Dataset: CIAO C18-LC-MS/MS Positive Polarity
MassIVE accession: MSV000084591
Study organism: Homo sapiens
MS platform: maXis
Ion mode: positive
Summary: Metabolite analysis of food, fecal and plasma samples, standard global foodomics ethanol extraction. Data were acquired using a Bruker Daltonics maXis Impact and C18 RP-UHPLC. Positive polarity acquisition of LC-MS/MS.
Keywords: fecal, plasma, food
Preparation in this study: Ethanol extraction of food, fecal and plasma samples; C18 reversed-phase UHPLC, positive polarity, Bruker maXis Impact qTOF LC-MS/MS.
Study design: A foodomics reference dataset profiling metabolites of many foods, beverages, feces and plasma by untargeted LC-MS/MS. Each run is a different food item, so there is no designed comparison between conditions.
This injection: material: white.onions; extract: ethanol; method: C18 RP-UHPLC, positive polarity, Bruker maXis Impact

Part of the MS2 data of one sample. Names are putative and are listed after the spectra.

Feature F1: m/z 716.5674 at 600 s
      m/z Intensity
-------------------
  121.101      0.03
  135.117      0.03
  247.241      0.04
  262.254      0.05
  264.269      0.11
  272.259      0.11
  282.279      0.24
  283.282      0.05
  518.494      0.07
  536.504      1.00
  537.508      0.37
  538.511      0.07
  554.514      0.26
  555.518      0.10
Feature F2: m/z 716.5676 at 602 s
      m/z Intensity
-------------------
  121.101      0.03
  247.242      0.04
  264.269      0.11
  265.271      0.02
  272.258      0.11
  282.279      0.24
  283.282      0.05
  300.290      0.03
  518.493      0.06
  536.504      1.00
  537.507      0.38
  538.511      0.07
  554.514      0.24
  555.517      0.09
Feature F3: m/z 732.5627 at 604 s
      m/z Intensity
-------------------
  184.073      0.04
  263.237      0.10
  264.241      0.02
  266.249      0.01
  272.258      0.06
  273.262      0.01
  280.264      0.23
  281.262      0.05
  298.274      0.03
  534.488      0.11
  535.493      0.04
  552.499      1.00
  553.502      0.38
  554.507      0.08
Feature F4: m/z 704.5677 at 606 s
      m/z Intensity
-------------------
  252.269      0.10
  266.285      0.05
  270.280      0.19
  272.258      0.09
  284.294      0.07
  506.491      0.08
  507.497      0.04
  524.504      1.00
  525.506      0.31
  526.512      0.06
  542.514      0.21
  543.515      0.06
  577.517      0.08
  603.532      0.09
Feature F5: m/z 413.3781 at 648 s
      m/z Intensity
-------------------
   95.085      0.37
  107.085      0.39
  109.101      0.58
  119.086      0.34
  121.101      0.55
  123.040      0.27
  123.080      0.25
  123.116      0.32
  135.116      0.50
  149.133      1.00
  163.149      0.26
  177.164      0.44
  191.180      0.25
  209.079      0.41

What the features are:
F1 (716.5674): Ion C40H78NO9+, likely [M+H]+ of C40H77NO9; structure open.
Fragment ions: 554.514 C34H68NO4+ loss of C6H10O5; 536.504 C34H66NO3+ loss of C6H12O6; 518.494 C34H64NO2+ loss of C6H14O7; 282.279 C18H36NO+; 272.259 C16H34NO2+; 264.269 C18H34N+; 262.254 C18H32N+
F2 (716.5676): Ion C40H78NO9+, likely [M+H]+ of C40H77NO9; structure open.
Fragment ions: 554.514 C34H68NO4+ loss of C6H10O5; 536.504 C34H66NO3+ loss of C6H12O6; 518.493 C34H64NO2+ loss of C6H14O7; 282.279 C18H36NO+; 272.258 C16H34NO2+; 264.269 C18H34N+; 247.242 C18H31+
F3 (732.5627): Ion C40H78NO10+, likely [M+H]+ of C40H77NO10; structure open.
Fragment ions: 552.499 C34H66NO4+ loss of C6H12O6; 534.488 C34H64NO3+ loss of C6H14O7; 280.264 C18H34NO+; 272.258 C16H34NO2+; 263.237 C18H31O+
F4 (704.5677): Ion C39H78NO9+, likely [M+H]+ of C39H77NO9; structure open. Likely class: Sphingolipids.
Fragment ions: 577.517 C37H69O4+ loss of C2H9NO5; 542.514 C33H68NO4+ loss of C6H10O5; 524.504 C33H66NO3+ loss of C6H12O6; 506.491 C33H64NO2+ loss of C6H14O7; 284.294 C18H38NO+; 272.258 C16H34NO2+; 270.280 C17H36NO+; 252.269 C17H34N+
F5 (413.3781): Ion formula C29H49O+; adduct and structure open.
Fragment ions: 177.164 C13H21+; 149.133 C11H17+; 135.116 C10H15+; 123.116 C9H15+; 123.080 C8H11O+; 121.101 C9H13+; 119.086 C9H11+; 109.101 C8H13+; 107.085 C8H11+; 95.085 C7H11+
